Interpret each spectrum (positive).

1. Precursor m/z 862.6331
{"m_z": [862.6317, 822.6326, 184.0724, 764.6039, 763.5234, 762.5961, 639.5294], "int": [999, 301, 199, 13, 9, 7, 7], "ann": ["C50H89NO8P+ (precursor)", "", "C5H15NO4P+", "", "", "", ""]}
Identity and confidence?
Lipid: PC 42:6 (C50H88NO8P, [M+H]+). It comes off at 439 s.

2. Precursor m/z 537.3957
{"m_z": [149.0227, 537.3953, 391.2813, 167.0329, 279.1588, 209.0783, 191.0686], "int": [999, 233, 140, 132, 72, 23, 21], "ann": ["C8H5O3+", "C35H53O4+ (precursor)", "", "C8H7O4+", "C16H23O4+", "", ""]}
What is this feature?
Ion formula C35H53O4+; adduct and structure open. Estimated probability 0.97. It comes off at 443 s.

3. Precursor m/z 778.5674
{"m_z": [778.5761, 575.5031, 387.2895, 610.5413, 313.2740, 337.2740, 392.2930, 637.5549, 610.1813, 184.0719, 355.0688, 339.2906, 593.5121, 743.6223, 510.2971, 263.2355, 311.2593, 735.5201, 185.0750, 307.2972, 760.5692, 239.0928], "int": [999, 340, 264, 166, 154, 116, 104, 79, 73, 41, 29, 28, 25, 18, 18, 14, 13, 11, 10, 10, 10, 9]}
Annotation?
Unknown. It comes off at 459 s.

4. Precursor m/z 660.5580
{"m_z": [339.2903, 601.5189, 337.2741, 636.5580, 660.5535, 619.5312, 625.5204, 643.5263, 287.2360, 361.2744, 263.2373, 265.2534, 643.5507, 245.2256, 636.4044, 203.1769], "int": [999, 956, 622, 469, 225, 184, 118, 65, 56, 53, 35, 33, 23, 21, 21, 20], "ann": ["C21H39O3+", "C39H69O4+ loss of C2H5NO", "C21H37O3+", "", "C41H74NO5+ (precursor)", "C39H71O5+ loss of C2H3N", "C41H69O4+ loss of H2O + NH3", "C41H71O5+ loss of NH3", "C20H31O+", "C23H37O3+", "", "", "", "", "", ""]}
What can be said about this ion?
Ion formula C41H74NO5+; adduct and structure open. Estimated probability 1.00. It comes off at 463 s.

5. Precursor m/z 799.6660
{"m_z": [799.6700, 762.6014, 184.0735], "int": [999, 871, 498], "ann": ["C46H92N2O6P+ (precursor)", "", "C5H15NO4P+"]}
Best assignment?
[M+H]+ of SM 41:2;O2, C46H91N2O6P (rule-based lipid annotation). Sum composition; the individual chains are not resolved. It comes off at 467 s.

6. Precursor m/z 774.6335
{"m_z": [774.6367, 591.5687, 732.5903, 184.0730, 591.4703, 125.0003], "int": [999, 456, 381, 282, 10, 10], "ann": ["C44H89NO7P+ (precursor)", "C39H75O3+", "C41H83NO7P+ loss of C3H6", "C5H15NO4P+", "", ""]}
What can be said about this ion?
ether phosphatidylcholine; PC O-36:1; C44H88NO7P; [M+H]+. It comes off at 471 s.

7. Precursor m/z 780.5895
{"m_z": [780.5876, 361.2729, 420.3234, 639.5698, 721.4742, 597.4836, 686.5768, 484.2817, 339.2894, 335.3329, 322.3469, 203.1796, 762.5771, 269.2252, 669.5420, 494.3577, 184.0728, 575.5069], "int": [999, 236, 138, 82, 27, 21, 20, 20, 15, 13, 10, 10, 8, 8, 7, 7, 6, 6], "ann": ["C45H83NO7P+ (precursor)", "C23H37O3+", "", "C43H75O3+", "", "C32H70O7P+", "", "C25H43NO6P+", "C21H39O3+", "", "C22H44N+", "C15H23+", "", "", "", "", "", ""]}
Annotation?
Likely formula C45H82NO7P ([M+H]+, ion C45H83NO7P+). Likely class: Glycerophospholipids. Estimated probability 1.00. It comes off at 476 s.

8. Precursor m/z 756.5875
{"m_z": [756.5884, 337.2738, 420.3234, 615.5743, 429.3716, 460.2832, 184.0731, 429.2433, 335.3294, 738.5734, 165.0889, 322.3461, 263.2348, 494.3575, 306.2811], "int": [999, 380, 194, 120, 104, 46, 39, 26, 18, 12, 12, 11, 10, 9, 8], "ann": ["C43H83NO7P+ (precursor)", "C21H37O3+", "C22H47NO4P+", "C41H75O3+", "C29H49O2+", "C23H43NO6P+", "C5H15NO4P+", "", "C23H43O+", "", "", "", "", "", ""]}
Which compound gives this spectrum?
Ion formula C43H83NO7P+; adduct and structure open. Likely class: Glycerophospholipids. Estimated probability 1.00. It comes off at 478 s.

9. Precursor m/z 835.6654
{"m_z": [823.6638, 835.6648, 764.5922, 808.5960, 640.5995, 776.5955, 667.5992, 652.5957, 749.5041], "int": [999, 714, 276, 217, 147, 127, 65, 64, 25], "ann": ["", "C47H93N2NaO6P+ (precursor)", "C43H84NNaO6P+ loss of C4H9N", "", "", "C44H84NNaO6P+ loss of C3H9N", "", "", ""]}
Identity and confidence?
Likely formula C47H93N2O6P ([M+Na]+, ion C47H93N2NaO6P+). Likely class: Sphingolipids. Estimated probability 0.95. It comes off at 490 s.

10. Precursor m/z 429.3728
{"m_z": [429.3739, 165.0905, 191.1072, 163.1096, 157.1056, 57.0779, 205.1233, 149.0958, 137.0930, 59.0697, 219.1391, 121.0626, 411.3669, 175.1133, 177.0952], "int": [999, 370, 111, 83, 38, 35, 33, 19, 18, 18, 17, 17, 15, 15, 10], "ann": ["C29H49O2+ (precursor)", "C10H13O2+", "C12H15O2+", "", "", "", "C13H17O2+", "C10H13O+", "", "", "C14H19O2+", "", "", "", ""]}
What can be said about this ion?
Ion formula C29H49O2+; adduct and structure open. Estimated probability 0.99. It comes off at 512 s.

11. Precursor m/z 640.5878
{"m_z": [605.5500, 341.3035, 478.3878, 339.2892, 640.5891, 429.3717, 623.5552, 605.5931, 369.3559, 429.2433, 265.2502], "int": [999, 564, 514, 507, 432, 263, 95, 65, 61, 29, 23], "ann": ["C39H73O4+ loss of H2O + NH3", "C21H41O3+", "", "C21H39O3+", "C39H78NO5+ (precursor)", "", "", "", "", "", ""]}
Which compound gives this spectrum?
Head-group and chain ions give diacylglycerol: DG 18:0_18:1, C39H74O5, [M+NH4]+. It comes off at 512 s.

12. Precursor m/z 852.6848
{"m_z": [852.6846, 763.6218, 184.0727, 758.5709, 758.2222, 793.6238, 669.6390, 763.2206, 727.5710, 711.6324, 727.5511, 759.2206, 503.1105], "int": [999, 294, 168, 52, 32, 20, 13, 13, 13, 10, 8, 8, 6], "ann": ["C50H95NO7P+ (precursor)", "C46H86NO5P+•", "C5H15NO4P+", "", "", "", "", "", "", "", "", "", ""]}
Annotation?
ether phosphatidylcholine; PC O-42:4; C50H94NO7P; [M+H]+. Sum composition; the individual chains are not resolved. It comes off at 516 s.

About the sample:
Organism: Mus musculus
Material: plasma
Treatment: maternal control diet plus BPA
Time: 10 months
Study: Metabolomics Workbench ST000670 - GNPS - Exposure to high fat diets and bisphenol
